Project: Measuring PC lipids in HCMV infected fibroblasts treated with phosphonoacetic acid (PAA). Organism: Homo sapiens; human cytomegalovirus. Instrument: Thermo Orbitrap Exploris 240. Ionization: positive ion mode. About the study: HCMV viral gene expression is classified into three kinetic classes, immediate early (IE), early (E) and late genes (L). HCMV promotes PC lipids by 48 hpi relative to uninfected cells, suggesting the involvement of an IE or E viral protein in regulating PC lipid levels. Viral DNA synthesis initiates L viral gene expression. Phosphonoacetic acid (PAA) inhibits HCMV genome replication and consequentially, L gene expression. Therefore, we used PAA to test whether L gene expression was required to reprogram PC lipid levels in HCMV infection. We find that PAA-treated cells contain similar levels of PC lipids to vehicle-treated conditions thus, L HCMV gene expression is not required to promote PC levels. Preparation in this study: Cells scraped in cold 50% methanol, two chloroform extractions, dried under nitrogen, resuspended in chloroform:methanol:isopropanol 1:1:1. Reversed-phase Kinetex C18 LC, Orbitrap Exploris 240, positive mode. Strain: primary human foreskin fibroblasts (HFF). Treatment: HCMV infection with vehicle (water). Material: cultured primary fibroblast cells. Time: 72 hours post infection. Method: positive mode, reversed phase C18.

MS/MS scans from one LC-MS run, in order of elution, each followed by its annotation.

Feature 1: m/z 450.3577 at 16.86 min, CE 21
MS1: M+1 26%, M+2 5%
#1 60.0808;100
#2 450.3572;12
Ion formula C27H48NO4+; adduct and structure open.
Peaks:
  60.0808 = C3H10N+
  450.3572 = C27H48NO4+ (precursor)

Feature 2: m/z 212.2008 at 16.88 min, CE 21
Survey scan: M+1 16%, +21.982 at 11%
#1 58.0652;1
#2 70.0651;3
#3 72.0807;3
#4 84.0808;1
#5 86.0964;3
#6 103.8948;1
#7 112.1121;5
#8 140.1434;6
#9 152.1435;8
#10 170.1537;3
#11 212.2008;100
Ion formula C13H26NO+; adduct and structure open.
Peaks:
  58.0652 = C3H8N+
  70.0651 = C4H8N+
  72.0807 = C4H10N+
  84.0808 = C5H10N+
  86.0964 = C5H12N+
  112.1121 = C7H14N+
  140.1434 = C9H18N+ (loss of C4H8O)
  152.1435 = C10H18N+ (loss of C3H8O)
  170.1537 = C10H20NO+ (loss of C3H6)
  212.2008 = C13H26NO+ (precursor)

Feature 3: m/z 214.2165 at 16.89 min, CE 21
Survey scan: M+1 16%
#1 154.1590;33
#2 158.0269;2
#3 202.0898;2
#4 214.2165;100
Ion formula C13H28NO+; adduct and structure open.
Peaks:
  154.1590 = C10H20N+ (loss of C3H8O)
  214.2165 = C13H28NO+ (precursor)

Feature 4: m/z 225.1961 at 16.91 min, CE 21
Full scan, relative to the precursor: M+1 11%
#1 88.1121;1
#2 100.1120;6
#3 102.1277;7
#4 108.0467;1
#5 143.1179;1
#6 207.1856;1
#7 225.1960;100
Best structure, with high confidence: Dicyclohexylurea, O=C(NC1CCCCC1)NC1CCCCC1 (C13H24N2O, [M+H]+). Likely class: Organic carbonic acids and derivatives.
Peaks:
  88.1121 = C5H14N+
  100.1120 = C6H14N+ (piece *NC1CCCCC1)
  102.1277 = C6H16N+
  143.1179 = C7H15N2O+ (piece *NC(=O)NC1CCCCC1)
  207.1856 = C13H23N2+ (loss of H2O)
  225.1960 = C13H25N2O+ (precursor)
Candidates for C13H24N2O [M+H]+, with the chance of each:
  Dicyclohexylurea, O=C(NC1CCCCC1)NC1CCCCC1: 92%
  something else: 8%

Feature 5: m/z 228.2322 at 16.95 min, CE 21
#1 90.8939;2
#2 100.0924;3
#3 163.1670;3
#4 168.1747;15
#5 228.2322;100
Ion formula C14H30NO+; adduct and structure open.
Peaks:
  168.1747 = C11H22N+ (loss of C3H8O)
  228.2322 = C14H30NO+ (precursor)

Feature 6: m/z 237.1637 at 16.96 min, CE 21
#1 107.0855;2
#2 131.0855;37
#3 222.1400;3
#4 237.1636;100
Ion formula C18H21+; adduct and structure open.
Peaks:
  107.0855 = C8H11+
  131.0855 = C10H11+
  237.1636 = C18H21+ (precursor)
Candidates, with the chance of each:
  1,1-bis(3,5-dimethylphenyl)ethanol, Cc1cc(C)cc(C(C)(O)c2cc(C)cc(C)c2)c1 as [M+H-H2O]+: 8%
  4-[1-(3,4-dimethylphenyl)ethenyl]-1,2-dimethylbenzene, C=C(c1ccc(C)c(C)c1)c1ccc(C)c(C)c1 as [M+H]+: 5%
  1-[1-(3,5-dimethylphenyl)ethenyl]-3,5-dimethylbenzene, C=C(c1cc(C)cc(C)c1)c1cc(C)cc(C)c1 as [M+H]+: 4%
  1,1-bis(2,5-dimethylphenyl)ethanol, Cc1ccc(C)c(C(C)(O)c2cc(C)ccc2C)c1 as [M+H-H2O]+: 3%
  something else: 80%

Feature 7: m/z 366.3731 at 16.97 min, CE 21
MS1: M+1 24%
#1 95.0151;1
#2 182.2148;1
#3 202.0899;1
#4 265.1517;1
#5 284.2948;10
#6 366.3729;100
Ion formula C24H48NO+; adduct and structure open.
Peaks:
  284.2948 = C18H38NO+ (loss of C6H10)
  366.3729 = C24H48NO+ (precursor)

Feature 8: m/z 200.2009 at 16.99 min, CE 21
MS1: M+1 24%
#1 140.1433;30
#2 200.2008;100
Ion formula C12H26NO+; adduct and structure open.
Peaks:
  140.1433 = C9H18N+ (loss of C3H8O)
  200.2008 = C12H26NO+ (precursor)
